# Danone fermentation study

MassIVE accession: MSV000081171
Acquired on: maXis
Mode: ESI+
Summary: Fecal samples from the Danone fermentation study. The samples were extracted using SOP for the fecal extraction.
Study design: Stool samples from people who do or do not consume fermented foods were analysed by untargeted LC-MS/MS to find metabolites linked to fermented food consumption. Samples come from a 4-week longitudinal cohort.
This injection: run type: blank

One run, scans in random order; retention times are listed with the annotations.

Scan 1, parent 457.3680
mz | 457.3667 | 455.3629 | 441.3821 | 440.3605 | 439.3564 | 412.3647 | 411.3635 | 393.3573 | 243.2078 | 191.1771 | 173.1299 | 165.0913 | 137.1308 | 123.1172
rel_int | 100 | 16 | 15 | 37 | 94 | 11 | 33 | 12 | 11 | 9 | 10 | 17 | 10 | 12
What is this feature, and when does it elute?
Composition C30H49O3+; not identified further. (p = 1.00). tR 8.0 min.
Peak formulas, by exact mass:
- 457.3667: C30H49O3+ precursor
- 439.3564: C30H47O2+ loss of H2O
- 411.3635: C29H47O+ loss of CH2O2
- 165.0913: C10H13O2+
- 123.1172: C9H15+

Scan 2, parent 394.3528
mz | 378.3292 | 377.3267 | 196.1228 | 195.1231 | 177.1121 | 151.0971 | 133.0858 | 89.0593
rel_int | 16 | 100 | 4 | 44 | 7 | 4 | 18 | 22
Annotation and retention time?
Ion C21H48NO5+, likely [M+NH4]+ of C21H44O5; structure open. (p = 0.93). tR 6.8 min.
Peak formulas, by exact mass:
- 377.3267: C21H45O5+ loss of NH3
- 195.1231: C8H19O5+
Ranked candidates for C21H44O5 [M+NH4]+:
- 2-[2-[2-(2-tridecoxyethoxy)ethoxy]ethoxy]ethanol, CCCCCCCCCCCCCOCCOCCOCCOCCO (26%)
- 2-[2-[2-[2-(11-methyldodecoxy)ethoxy]ethoxy]ethoxy]ethanol, CC(C)CCCCCCCCCCOCCOCCOCCOCCO (3%)
- none of these (71%)

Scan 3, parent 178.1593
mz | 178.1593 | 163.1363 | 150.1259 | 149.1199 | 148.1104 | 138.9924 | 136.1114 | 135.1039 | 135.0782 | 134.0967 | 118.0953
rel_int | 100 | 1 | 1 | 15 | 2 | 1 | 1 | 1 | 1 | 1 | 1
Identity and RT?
Ion C12H20N+, likely [M+H]+ of C12H19N; structure open. (p = 0.93). tR 11.0 min.
Peak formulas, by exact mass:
- 178.1593: C12H20N+ precursor
- 149.1199: C10H15N+•
- 136.1114: C9H14N+ loss of C3H6
- 134.0967: C9H12N+ loss of C3H8

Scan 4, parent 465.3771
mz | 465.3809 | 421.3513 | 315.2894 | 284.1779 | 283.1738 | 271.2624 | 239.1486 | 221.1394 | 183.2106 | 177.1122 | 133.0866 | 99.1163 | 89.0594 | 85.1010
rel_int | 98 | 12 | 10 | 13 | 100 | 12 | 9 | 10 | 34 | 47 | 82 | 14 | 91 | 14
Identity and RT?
Ion C25H53O7+, likely [M+H]+ of C25H52O7; structure open. (p = 0.98). tR 6.8 min.
Peak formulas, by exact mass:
- 465.3809: C25H53O7+ precursor
- 421.3513: C23H49O6+ loss of C2H4O
- 315.2894: C19H39O3+
- 283.1738: C12H27O7+
- 271.2624: C17H35O2+
- 239.1486: C10H23O6+
- 183.2106: C13H27+
- 99.1163: C7H15+
- 85.1010: C6H13+
Ranked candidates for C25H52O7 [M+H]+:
- CCCCCCCCCCCCCOCCOCCOCCOCCOCCOCCO (34%)
- CC(C)CCCCCCCCCCOCCOCCOCCOCCOCCOCCO (13%)
- none of these (53%)

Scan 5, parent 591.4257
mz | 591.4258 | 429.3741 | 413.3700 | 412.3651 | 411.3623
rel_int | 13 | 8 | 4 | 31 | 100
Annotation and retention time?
Ion C35H59O7+, likely [M+H]+ of C35H58O7; structure open. (p = 0.95). tR 7.1 min.
Peak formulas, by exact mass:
- 591.4258: C35H59O7+ precursor
- 429.3741: C29H49O2+
- 411.3623: C29H47O+
Ranked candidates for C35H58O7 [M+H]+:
- CCC(CCC(C)C1CCC2C3C(=O)C=C4CC(OC5OC(CO)C(O)C(O)C5O)CCC4(C)C3CCC12C)C(C)C (47%)
- none of these (53%)

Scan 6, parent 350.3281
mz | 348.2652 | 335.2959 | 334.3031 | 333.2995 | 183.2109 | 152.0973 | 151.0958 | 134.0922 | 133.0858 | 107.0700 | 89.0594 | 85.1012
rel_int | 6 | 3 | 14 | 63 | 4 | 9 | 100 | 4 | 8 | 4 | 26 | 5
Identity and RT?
Ion C19H44NO4+, likely [M+NH4]+ of C19H40O4; structure open. (p = 0.95). tR 6.8 min.
Peak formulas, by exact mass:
- 333.2995: C19H41O4+ loss of NH3
- 151.0958: C6H15O4+
- 107.0700: C4H11O3+
- 85.1012: C6H13+
Ranked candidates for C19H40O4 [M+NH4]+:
- 2-[2-(2-tridecoxyethoxy)ethoxy]ethanol, CCCCCCCCCCCCCOCCOCCOCCO (50%)
- 2-[2-[2-(11-methyldodecoxy)ethoxy]ethoxy]ethanol, CC(C)CCCCCCCCCCOCCOCCOCCO (8%)
- none of these (42%)

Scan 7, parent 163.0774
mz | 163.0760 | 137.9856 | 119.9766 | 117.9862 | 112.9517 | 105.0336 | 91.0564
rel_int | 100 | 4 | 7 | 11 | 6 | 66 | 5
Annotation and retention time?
Composition C10H11O2+; not identified further. (p = 0.92). tR 12.4 min.
Peak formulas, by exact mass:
- 163.0760: C10H11O2+ precursor
- 105.0336: C7H5O+ loss of C3H6O
Ranked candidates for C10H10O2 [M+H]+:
- Allyl benzoate, C=CCOC(=O)c1ccccc1 (12%)
- Benzoylacetone, CC(=O)CC(=O)c1ccccc1 (11%)
- 1-(7-methoxycyclohepta-1,3,4,6-tetraen-1-yl)ethanone, COC1=CC=C=CC=C1C(C)=O (7%)
- [6-(2-methoxyethenyl)cyclohexa-2,4-dien-1-ylidene]methanone, COC=CC1C=CC=CC1=C=O (4%)
- 1-hexa-1,3,5-triynoxybutan-2-ol, C#CC#CC#COCC(O)CC (3%)
- none of these (63%)

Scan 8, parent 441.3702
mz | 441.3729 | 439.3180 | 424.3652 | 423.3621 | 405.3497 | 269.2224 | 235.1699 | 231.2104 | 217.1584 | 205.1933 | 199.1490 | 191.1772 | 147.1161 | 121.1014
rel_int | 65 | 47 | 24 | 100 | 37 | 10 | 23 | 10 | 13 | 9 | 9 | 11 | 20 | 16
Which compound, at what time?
Ion C30H49O2+, likely [M+H]+ of C30H48O2; structure open. (p = 0.92). tR 7.5 min.
Peak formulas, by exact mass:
- 441.3729: C30H49O2+ precursor
- 423.3621: C30H47O+ loss of H2O
- 405.3497: C30H45+ loss of 2 H2O
- 235.1699: C15H23O2+
- 231.2104: C17H27+
- 217.1584: C15H21O+
- 199.1490: C15H19+
- 147.1161: C11H15+
- 121.1014: C9H13+

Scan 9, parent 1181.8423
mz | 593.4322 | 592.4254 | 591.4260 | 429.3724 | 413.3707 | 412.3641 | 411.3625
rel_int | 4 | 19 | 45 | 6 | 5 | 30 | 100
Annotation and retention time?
Composition C70H117O14+; not identified further. Class: Steroids and steroid derivatives. (p = 0.92). tR 7.1 min.
Peak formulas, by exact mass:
- 429.3724: C29H49O2+
- 411.3625: C29H47O+
Ranked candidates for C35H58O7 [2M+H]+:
- CCC(CCC(C)C1CCC2C3C(=O)C=C4CC(OC5OC(CO)C(O)C(O)C5O)CCC4(C)C3CCC12C)C(C)C (30%)
- none of these (70%)

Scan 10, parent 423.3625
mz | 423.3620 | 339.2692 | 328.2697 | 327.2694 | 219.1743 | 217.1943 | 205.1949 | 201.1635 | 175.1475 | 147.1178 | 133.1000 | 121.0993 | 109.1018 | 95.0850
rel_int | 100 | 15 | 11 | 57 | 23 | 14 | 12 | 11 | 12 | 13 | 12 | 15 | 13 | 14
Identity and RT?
Ion C30H47O+, likely [M+H]+ of C30H46O; structure open. (p = 0.85). tR 8.3 min.
Peak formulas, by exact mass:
- 423.3620: C30H47O+ precursor
- 339.2692: C24H35O+ loss of C6H12
- 327.2694: C23H35O+ loss of C7H12
- 219.1743: C15H23O+
- 217.1943: C16H25+
- 205.1949: C15H25+
- 201.1635: C15H21+
- 175.1475: C13H19+
- 147.1178: C11H15+
- 109.1018: C8H13+
- 95.0850: C7H11+
